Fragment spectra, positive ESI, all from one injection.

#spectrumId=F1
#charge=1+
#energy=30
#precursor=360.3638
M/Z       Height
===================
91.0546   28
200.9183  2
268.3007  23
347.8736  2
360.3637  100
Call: Cetalkonium, CCCCCCCCCCCCCCCC[N+](C)(C)Cc1ccccc1 or a close isomer (C25H46N, [M]+). Confidence 0.90. RT 140 s.
Fragment ions: 91.0546: C7H7+; 268.3007: C18H38N+; 360.3637: precursor
Possible structures for C25H46N [M]+ (probability): Cetalkonium, CCCCCCCCCCCCCCCC[N+](C)(C)Cc1ccccc1 0.90; not listed 0.10

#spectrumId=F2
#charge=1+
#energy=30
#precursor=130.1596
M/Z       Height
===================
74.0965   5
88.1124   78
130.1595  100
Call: Composition C8H20N+; not identified further. Class: Organonitrogen compounds. Confidence 1.00. RT 141 s.
Fragment ions: 74.0965: C4H12N+; 88.1124: C5H14N+; 130.1595: precursor

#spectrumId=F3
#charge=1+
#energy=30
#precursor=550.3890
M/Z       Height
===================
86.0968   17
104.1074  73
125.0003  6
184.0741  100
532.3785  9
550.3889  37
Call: LPC 20:1, C28H56NO7P, [M+H]+; lysophosphatidylcholine by its class-specific fragments. Double-bond position and branching are not determined. RT 141 s.
Fragment ions: 86.0968: C5H12N+; 104.1074: C5H14NO+; 125.0003: C2H6O4P+; 184.0741: C5H15NO4P+; 532.3785: C28H55NO6P+; 550.3889: precursor

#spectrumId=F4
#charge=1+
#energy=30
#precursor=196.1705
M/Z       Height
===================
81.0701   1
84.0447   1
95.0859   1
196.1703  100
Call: Composition C12H22NO+; not identified further. Confidence 1.00. RT 142 s.
Fragment ions: 81.0701: C6H9+; 84.0447: C4H6NO+; 95.0859: C7H11+; 196.1703: precursor

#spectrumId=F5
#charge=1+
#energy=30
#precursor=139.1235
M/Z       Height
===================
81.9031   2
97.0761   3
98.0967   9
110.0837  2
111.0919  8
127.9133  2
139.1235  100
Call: Composition C8H15N2+; not identified further. Confidence 1.00. RT 142 s.
Fragment ions: 97.0761: C5H9N2+; 98.0967: C6H12N+; 111.0919: C6H11N2+; 139.1235: precursor

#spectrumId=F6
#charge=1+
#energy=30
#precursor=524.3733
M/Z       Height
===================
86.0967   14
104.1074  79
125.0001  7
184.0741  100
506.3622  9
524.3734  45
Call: LPC 18:0, C26H54NO7P, [M+H]+; lysophosphatidylcholine by its class-specific fragments. The spectrum gives chain length, not branching or attachment site. RT 142 s.
Fragment ions: 86.0967: C5H12N+; 104.1074: C5H14NO+; 125.0001: C2H6O4P+; 184.0741: C5H15NO4P+; 506.3622: C26H53NO6P+; 524.3734: precursor

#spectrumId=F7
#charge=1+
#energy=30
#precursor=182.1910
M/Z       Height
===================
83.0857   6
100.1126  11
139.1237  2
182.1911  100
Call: Composition C12H24N+; not identified further. Confidence 1.00. RT 143 s.
Fragment ions: 83.0857: C6H11+; 100.1126: C6H14N+; 182.1911: precursor

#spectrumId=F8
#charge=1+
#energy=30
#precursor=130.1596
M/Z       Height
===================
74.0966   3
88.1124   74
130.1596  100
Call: Composition C8H20N+; not identified further. Confidence 1.00. RT 143 s.
Fragment ions: 74.0966: C4H12N+; 88.1124: C5H14N+; 130.1596: precursor

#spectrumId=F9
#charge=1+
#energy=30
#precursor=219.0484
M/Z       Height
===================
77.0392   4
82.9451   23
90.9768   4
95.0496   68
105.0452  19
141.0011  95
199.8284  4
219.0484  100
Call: Composition C12H11O2S+; not identified further. Class: Benzene and substituted derivatives. Confidence 1.00. RT 143 s.
Fragment ions: 77.0392: C6H5+; 95.0496: C6H7O+; 141.0011: C6H5O2S+; 219.0484: precursor

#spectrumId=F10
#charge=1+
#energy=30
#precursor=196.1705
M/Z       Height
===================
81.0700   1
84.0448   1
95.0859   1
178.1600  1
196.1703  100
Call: Composition C12H22NO+; not identified further. Confidence 0.99. RT 144 s.
Fragment ions: 81.0700: C6H9+; 84.0448: C4H6NO+; 95.0859: C7H11+; 178.1600: C12H20N+; 196.1703: precursor

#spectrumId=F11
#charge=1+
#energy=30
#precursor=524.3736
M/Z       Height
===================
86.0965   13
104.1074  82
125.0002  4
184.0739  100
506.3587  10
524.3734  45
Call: Fragments are those of a lysophosphatidylcholine. Mass fits LPC 18:0, C26H54NO7P, as [M+H]+. The spectrum gives chain length, not branching or attachment site. RT 145 s.
Fragment ions: 86.0965: C5H12N+; 104.1074: C5H14NO+; 125.0002: C2H6O4P+; 184.0739: C5H15NO4P+; 524.3734: precursor

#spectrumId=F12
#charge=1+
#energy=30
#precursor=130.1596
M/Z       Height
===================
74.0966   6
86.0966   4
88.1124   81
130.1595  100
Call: Composition C8H20N+; not identified further. Class: Organonitrogen compounds. Confidence 1.00. RT 145 s.
Fragment ions: 74.0966: C4H12N+; 86.0966: C5H12N+; 88.1124: C5H14N+; 130.1595: precursor

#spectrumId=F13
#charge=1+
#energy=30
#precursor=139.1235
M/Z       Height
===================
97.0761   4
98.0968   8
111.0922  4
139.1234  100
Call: Composition C8H15N2+; not identified further. Confidence 1.00. RT 145 s.
Fragment ions: 97.0761: C5H9N2+; 98.0968: C6H12N+; 111.0922: C6H11N2+; 139.1234: precursor

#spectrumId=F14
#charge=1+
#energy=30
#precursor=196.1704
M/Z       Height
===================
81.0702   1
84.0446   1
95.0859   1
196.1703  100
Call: Composition C12H22NO+; not identified further. Confidence 1.00. RT 147 s.
Fragment ions: 81.0702: C6H9+; 84.0446: C4H6NO+; 95.0859: C7H11+; 196.1703: precursor

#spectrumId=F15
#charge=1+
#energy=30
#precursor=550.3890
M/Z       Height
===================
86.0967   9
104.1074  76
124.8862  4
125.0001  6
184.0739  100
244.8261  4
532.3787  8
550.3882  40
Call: LPC 20:1, C28H56NO7P, [M+H]+; lysophosphatidylcholine by its class-specific fragments. The chain is known only by its carbons and double bonds. RT 147 s.
Fragment ions: 86.0967: C5H12N+; 104.1074: C5H14NO+; 125.0001: C2H6O4P+; 184.0739: C5H15NO4P+; 532.3787: C28H55NO6P+; 550.3882: precursor

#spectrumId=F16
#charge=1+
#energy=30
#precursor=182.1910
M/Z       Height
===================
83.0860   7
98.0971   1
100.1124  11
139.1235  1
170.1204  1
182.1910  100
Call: Composition C12H24N+; not identified further. Confidence 1.00. RT 147 s.
Fragment ions: 83.0860: C6H11+; 98.0971: C6H12N+; 100.1124: C6H14N+; 182.1910: precursor

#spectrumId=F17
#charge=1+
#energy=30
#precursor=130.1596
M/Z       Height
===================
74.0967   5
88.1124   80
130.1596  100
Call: Composition C8H20N+; not identified further. Class: Organonitrogen compounds. Confidence 1.00. RT 148 s.
Fragment ions: 74.0967: C4H12N+; 88.1124: C5H14N+; 130.1596: precursor

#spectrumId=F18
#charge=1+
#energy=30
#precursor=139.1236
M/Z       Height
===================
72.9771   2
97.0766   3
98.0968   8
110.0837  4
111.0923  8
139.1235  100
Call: Composition C8H15N2+; not identified further. Confidence 1.00. RT 148 s.
Fragment ions: 97.0766: C5H9N2+; 98.0968: C6H12N+; 111.0923: C6H11N2+; 139.1235: precursor

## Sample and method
Sample origin: Homo sapiens
Mass spectrometer: Thermo Q Exactive Plus Orbitrap
Study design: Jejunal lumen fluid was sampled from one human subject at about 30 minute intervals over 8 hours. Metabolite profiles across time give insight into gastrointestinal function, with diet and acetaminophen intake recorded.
This injection: material: jejunum lumen supernatant; method: CSH, positive mode; time: time point 11; factor: Time point 11
Dataset: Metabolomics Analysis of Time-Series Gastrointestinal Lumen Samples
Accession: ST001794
